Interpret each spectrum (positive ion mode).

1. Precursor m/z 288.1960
81.958 = 84
82.114 = 123
90.867 = 95
97.988 = 99
103.060 = 112
107.078 = 104
116.046 = 126
120.046 = 140
131.069 = 134
132.098 = 113
143.092 = 112
158.058 = 327 C10H8NO+
159.066 = 999
160.079 = 97
162.054 = 324 C9H8NO2+
167.069 = 138
172.075 = 850 C11H10NO+
173.089 = 132
174.084 = 102
175.058 = 145
176.062 = 100
185.114 = 121
186.091 = 500 C12H12NO+
187.004 = 112
187.095 = 115
198.088 = 102
200.103 = 86
202.113 = 73
214.120 = 86
215.059 = 113
222.898 = 91
228.134 = 100
229.147 = 102
252.226 = 93
270.180 = 158
288.194 = 333 C18H26NO2+ (precursor)
Result: Composition C18H26NO2+; not identified further. Likely class: Quinolines and derivatives. It comes off at 362 s.

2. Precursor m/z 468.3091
95.080 = 95
97.101 = 140 C7H13+
109.058 = 115
137.132 = 124 C10H17+
140.081 = 133
148.112 = 77 C10H14N+
155.013 = 87
164.923 = 91
176.030 = 109 C2H11NO6P+
182.127 = 78
192.949 = 98
194.959 = 84
203.117 = 78
205.079 = 84
209.116 = 75 C12H17O3+
213.903 = 111
231.948 = 86
254.251 = 106
262.076 = 131
265.071 = 109
280.883 = 75
283.129 = 117 C11H24O6P+
286.161 = 87
296.292 = 170 C19H38NO+
297.297 = 84
305.028 = 93
305.253 = 82
320.957 = 86
322.355 = 80
327.285 = 999 C20H39O3+
327.335 = 93
328.289 = 217
361.266 = 100
367.260 = 91 C18H40O5P+
371.240 = 109
451.307 = 89
Result: Level 3: LPE 17:0 | C22H46NO7P | [M+H]+. It comes off at 407 s.

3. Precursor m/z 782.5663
86.095 = 81 C5H12N+
114.140 = 47
134.891 = 49
146.981 = 190 C2H5NaO4P+
184.072 = 999
185.075 = 91
573.474 = 55
577.523 = 70
578.515 = 61 C36H68NO4+
599.497 = 130
600.501 = 85
643.588 = 41
723.493 = 185 C39H73NaO8P+ (C3H9N lost)
724.495 = 54
782.566 = 293 C42H82NNaO8P+ (precursor)
Result: Composition C42H82NNaO8P+; not identified further. Likely class: Glycerophospholipids. It comes off at 468 s.

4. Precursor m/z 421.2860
238.075 = 42
251.082 = 999 C15H11N2O2+
252.084 = 248
308.151 = 76
309.160 = 71 C19H21N2O2+
350.199 = 102
421.285 = 46 C27H37N2O2+ (precursor)
Result: Likely formula C27H36N2O2 ([M+H]+, ion C27H37N2O2+). Likely class: Anthracenes. It comes off at 603 s.
Chance of each structure for C27H36N2O2 [M+H]+: 1-(2-ethylhexylamino)-4-(pentylamino)anthracene-9,10-dione, CCCCCNc1ccc(NCC(CC)CCCC)c2c1C(=O)c1ccccc1C2=O: 0.10; CCCCCCCCNc1ccc(NCCCCC)c2c1C(=O)c1ccccc1C2=O (in silico): 0.09; CCCCC(CC)CNc1ccc(NCCC(C)C)c2c1C(=O)c1ccccc1C2=O: 0.09; other: 0.72

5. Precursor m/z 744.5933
94.067 = 132
97.115 = 153
101.071 = 172
110.074 = 149
120.964 = 280
123.113 = 180
127.036 = 158
133.087 = 141
184.073 = 580
195.013 = 149
224.224 = 149
247.245 = 170
262.247 = 134
264.269 = 999 C18H34N+
264.305 = 153
265.269 = 261
266.283 = 146 C18H36N+
273.139 = 149
301.287 = 137 C22H37+
301.332 = 132
316.112 = 158
341.308 = 139
375.216 = 160
489.314 = 158
528.508 = 151
599.498 = 199
600.511 = 139 C35H71NO4P+
601.515 = 256 C39H69O4+
602.524 = 156 C35H73NO4P+
603.535 = 196 C39H71O4+
605.549 = 414 C39H73O4+
606.556 = 199 C35H77NO4P+
673.519 = 156 C38H74O7P+ (C4H9N lost)
726.706 = 151
741.503 = 160
744.587 = 175 C42H83NO7P+ (precursor)
Result: Level 3: PC O-34:2 | C42H82NO7P | [M+H]+. Sum composition; the individual chains are not resolved. It comes off at 688 s.

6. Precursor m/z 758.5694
63.052 = 41
98.985 = 64 H4O4P+
124.081 = 43
146.981 = 43
167.978 = 45
184.073 = 999
186.073 = 50
210.109 = 55
224.019 = 52
259.201 = 43
355.067 = 70
361.025 = 43
545.352 = 46
549.487 = 45 C35H65O4+
551.507 = 77
573.479 = 76
755.633 = 42
756.553 = 66
756.666 = 52
758.567 = 119 C42H81NO8P+ (precursor)
Result: Lipid PC 34:2 (C42H80NO8P, [M+H]+); chains and positions are not fixed. It comes off at 711 s.

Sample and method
Organism listed for the study: Homo sapiens
MS platform: maXis
Preparation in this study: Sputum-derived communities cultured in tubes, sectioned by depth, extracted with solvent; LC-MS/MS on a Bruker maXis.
Material: sputum culture section
Study: 3D WinCF Tubes
